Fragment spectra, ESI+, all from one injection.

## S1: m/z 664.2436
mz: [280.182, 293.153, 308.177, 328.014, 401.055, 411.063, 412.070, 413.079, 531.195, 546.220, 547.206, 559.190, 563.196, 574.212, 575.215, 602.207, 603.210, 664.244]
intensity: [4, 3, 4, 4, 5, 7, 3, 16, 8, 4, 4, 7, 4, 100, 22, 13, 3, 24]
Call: Unknown. It comes off at 5.2 min.

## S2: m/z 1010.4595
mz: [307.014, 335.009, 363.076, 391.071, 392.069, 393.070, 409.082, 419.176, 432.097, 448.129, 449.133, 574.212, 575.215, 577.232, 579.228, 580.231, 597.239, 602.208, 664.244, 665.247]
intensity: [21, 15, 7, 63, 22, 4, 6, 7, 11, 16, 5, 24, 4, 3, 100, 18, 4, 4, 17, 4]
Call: No annotation. It comes off at 5.2 min.

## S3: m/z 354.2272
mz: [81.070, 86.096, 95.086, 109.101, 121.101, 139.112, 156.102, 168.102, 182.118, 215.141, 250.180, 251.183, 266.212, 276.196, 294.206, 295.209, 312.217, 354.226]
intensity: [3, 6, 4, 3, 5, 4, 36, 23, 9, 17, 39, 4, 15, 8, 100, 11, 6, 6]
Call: C19H32NO5+; most likely C19H31NO5 as [M+H]+. No structure assigned. Confidence 0.94. It comes off at 5.2 min.

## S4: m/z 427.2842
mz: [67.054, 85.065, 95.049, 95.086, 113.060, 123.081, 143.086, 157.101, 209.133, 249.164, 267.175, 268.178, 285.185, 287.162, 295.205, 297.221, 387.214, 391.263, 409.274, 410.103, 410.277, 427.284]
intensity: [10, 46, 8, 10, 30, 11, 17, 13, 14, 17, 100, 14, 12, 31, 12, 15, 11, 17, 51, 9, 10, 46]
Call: Ion formula C27H39O4+; adduct and structure open. Likely class: Steroids and steroid derivatives. Confidence 0.99. It comes off at 5.3 min.

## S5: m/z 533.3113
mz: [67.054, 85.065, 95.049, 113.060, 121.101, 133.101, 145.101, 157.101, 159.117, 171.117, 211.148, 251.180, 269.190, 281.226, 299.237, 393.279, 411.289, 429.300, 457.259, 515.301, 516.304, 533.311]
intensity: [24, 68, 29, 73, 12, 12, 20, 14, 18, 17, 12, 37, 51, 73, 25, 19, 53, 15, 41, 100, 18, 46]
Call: Ion formula C30H45O8+; adduct and structure open. Confidence 0.99. It comes off at 5.3 min.

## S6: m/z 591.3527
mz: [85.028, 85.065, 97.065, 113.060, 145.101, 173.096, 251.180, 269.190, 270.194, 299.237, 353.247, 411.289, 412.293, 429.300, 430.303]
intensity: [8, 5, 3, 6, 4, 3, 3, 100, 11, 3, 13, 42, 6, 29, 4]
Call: C33H51O9+; most likely C33H50O9 as [M+H]+. No structure assigned. Likely class: Steroids and steroid derivatives. Confidence 0.98. It comes off at 5.3 min.

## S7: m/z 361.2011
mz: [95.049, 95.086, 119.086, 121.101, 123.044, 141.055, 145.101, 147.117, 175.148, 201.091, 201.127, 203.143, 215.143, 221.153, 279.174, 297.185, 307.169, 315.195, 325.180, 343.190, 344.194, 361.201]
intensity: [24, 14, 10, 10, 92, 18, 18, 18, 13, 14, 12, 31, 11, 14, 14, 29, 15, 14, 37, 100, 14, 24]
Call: Ion formula C21H29O5+; adduct and structure open. Likely class: Prenol lipids. Confidence 1.00. It comes off at 5.3 min.

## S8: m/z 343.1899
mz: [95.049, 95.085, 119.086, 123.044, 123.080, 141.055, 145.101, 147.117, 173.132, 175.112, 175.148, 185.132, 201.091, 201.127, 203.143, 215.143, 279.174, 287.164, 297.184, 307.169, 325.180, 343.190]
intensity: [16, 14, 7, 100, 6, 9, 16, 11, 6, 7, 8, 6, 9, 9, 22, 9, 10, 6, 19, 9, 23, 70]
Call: Ion formula C21H27O4+; adduct and structure open. Likely class: Prenol lipids. Confidence 1.00. Co-elutes with S7, which gives this ion as a fragment: possibly formed in the source. It comes off at 5.3 min.

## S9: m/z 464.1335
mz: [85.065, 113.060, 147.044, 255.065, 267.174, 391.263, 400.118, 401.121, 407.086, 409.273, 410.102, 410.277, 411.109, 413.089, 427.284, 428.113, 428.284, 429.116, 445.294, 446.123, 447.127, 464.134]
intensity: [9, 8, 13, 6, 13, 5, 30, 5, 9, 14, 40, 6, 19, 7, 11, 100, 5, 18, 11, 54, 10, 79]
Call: C25H22NO8+; most likely C25H21NO8 as [M+H]+. No structure assigned. Confidence 0.98. It comes off at 5.3 min.

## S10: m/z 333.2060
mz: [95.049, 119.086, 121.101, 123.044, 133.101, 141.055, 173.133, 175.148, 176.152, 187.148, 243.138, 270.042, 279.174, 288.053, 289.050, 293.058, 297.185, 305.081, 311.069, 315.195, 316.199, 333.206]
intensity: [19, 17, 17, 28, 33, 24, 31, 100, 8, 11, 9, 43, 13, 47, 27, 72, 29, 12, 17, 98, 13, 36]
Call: C20H29O4+; most likely C20H28O4 as [M+H]+. No structure assigned. Confidence 0.98. It comes off at 5.3 min.
Possible structures for C20H28O4 [M+H]+ (probability): Marrubiin, CC1CC2OC(=O)C3(C)CCCC(C)(C23)C1(O)CCc1ccoc1 (23%) | CC1=CCCC2C1(C)C(O)CC(C)C21CC(c2ccoc2)OC1O (3%) | none of these (74%)

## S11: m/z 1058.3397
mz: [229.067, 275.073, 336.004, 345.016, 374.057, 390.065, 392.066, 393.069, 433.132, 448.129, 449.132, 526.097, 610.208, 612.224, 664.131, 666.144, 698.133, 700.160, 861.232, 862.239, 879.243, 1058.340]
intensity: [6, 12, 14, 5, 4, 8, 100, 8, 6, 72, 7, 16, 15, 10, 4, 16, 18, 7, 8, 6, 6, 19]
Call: Unknown. It comes off at 5.3 min.

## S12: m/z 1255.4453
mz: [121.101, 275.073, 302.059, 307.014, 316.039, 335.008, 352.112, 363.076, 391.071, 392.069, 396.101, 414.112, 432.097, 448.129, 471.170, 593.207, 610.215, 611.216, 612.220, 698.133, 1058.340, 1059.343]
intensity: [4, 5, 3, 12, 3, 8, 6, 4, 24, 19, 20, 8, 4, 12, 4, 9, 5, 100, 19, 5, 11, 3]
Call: Not annotated. It comes off at 5.3 min.

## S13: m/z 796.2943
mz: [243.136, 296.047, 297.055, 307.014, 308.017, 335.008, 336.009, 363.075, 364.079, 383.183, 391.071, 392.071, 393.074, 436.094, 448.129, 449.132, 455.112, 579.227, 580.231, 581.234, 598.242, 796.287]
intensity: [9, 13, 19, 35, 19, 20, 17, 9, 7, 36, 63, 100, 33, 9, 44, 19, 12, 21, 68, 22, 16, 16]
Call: Not annotated. It comes off at 5.3 min.

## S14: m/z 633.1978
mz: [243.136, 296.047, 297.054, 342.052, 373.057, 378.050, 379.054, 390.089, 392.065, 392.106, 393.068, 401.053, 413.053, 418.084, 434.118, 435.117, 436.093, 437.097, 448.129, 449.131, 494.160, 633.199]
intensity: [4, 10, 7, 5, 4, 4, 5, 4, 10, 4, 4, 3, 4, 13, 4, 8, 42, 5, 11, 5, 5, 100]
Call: No annotation. It comes off at 5.3 min.

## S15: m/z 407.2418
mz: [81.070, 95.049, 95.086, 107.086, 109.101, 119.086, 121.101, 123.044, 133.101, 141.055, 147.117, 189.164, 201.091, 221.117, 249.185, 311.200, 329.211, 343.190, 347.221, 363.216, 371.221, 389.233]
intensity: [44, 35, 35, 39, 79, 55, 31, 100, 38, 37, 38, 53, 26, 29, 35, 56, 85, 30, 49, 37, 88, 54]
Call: C23H35O6+; most likely C23H34O6 as [M+H]+. No structure assigned. Confidence 0.99. It comes off at 5.4 min.

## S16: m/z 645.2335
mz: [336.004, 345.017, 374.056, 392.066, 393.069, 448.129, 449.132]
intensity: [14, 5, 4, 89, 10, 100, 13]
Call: Unknown. It comes off at 5.4 min.

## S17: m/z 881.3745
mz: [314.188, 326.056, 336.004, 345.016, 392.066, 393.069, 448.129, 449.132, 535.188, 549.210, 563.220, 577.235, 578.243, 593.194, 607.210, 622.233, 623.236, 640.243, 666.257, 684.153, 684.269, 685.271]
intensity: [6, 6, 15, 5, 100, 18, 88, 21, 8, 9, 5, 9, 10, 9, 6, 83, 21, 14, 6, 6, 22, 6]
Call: Unassigned. It comes off at 5.4 min.

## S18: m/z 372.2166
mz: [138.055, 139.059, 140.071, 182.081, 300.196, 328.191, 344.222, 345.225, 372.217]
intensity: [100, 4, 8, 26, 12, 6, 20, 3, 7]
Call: Ion formula C22H30NO4+; adduct and structure open. Confidence 0.95. It comes off at 5.4 min.

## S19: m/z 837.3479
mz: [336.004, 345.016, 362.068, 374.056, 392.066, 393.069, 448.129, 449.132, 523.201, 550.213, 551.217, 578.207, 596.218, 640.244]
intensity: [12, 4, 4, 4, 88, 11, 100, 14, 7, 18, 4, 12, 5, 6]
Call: No confident match or formula. It comes off at 5.4 min.

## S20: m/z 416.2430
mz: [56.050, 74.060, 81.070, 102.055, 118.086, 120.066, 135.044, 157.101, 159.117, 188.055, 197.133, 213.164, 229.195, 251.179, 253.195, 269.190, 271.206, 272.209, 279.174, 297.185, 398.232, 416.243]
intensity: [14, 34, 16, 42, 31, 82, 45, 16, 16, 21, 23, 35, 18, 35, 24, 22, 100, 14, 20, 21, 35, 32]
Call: Ion formula C24H34NO5+; adduct and structure open. Confidence 0.99. It comes off at 5.4 min.

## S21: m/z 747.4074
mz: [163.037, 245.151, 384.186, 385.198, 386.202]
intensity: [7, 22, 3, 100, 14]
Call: Ion formula C42H60NaO10+; adduct and structure open. Confidence 0.97. It comes off at 5.4 min.

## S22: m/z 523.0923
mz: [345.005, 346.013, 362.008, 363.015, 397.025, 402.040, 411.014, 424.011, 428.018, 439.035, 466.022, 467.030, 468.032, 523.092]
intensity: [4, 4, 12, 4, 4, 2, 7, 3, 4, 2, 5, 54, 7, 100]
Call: Not annotated. It comes off at 5.4 min.

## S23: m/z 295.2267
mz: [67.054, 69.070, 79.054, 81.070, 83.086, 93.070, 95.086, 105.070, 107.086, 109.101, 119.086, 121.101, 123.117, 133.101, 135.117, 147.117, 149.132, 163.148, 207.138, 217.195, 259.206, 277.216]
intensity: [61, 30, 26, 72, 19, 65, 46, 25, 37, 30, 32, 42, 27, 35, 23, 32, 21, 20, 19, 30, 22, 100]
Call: Ion formula C18H31O3+; adduct and structure open. Confidence 1.00. It comes off at 5.4 min.

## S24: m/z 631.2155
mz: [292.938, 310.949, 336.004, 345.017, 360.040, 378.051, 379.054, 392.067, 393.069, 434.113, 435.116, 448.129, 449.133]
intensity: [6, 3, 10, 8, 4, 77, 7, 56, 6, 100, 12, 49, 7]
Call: Unknown. It comes off at 5.4 min.

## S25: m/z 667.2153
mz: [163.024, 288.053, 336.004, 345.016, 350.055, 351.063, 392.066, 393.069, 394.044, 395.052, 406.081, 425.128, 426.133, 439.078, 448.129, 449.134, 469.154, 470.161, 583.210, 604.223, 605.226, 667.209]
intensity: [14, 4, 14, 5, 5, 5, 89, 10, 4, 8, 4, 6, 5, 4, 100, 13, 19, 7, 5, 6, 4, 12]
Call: Not annotated. It comes off at 5.4 min.

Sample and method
Organism: Alternaria
Mass spectrometer: Q Exactive
Study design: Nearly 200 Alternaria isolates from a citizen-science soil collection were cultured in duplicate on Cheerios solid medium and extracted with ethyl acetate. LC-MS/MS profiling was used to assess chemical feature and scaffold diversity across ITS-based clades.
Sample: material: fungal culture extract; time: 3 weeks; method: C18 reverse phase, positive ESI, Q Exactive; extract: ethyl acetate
Dataset: Chemical and Genetic Fungal Diversity
Keywords: LCMS, ALTERNARIA
MassIVE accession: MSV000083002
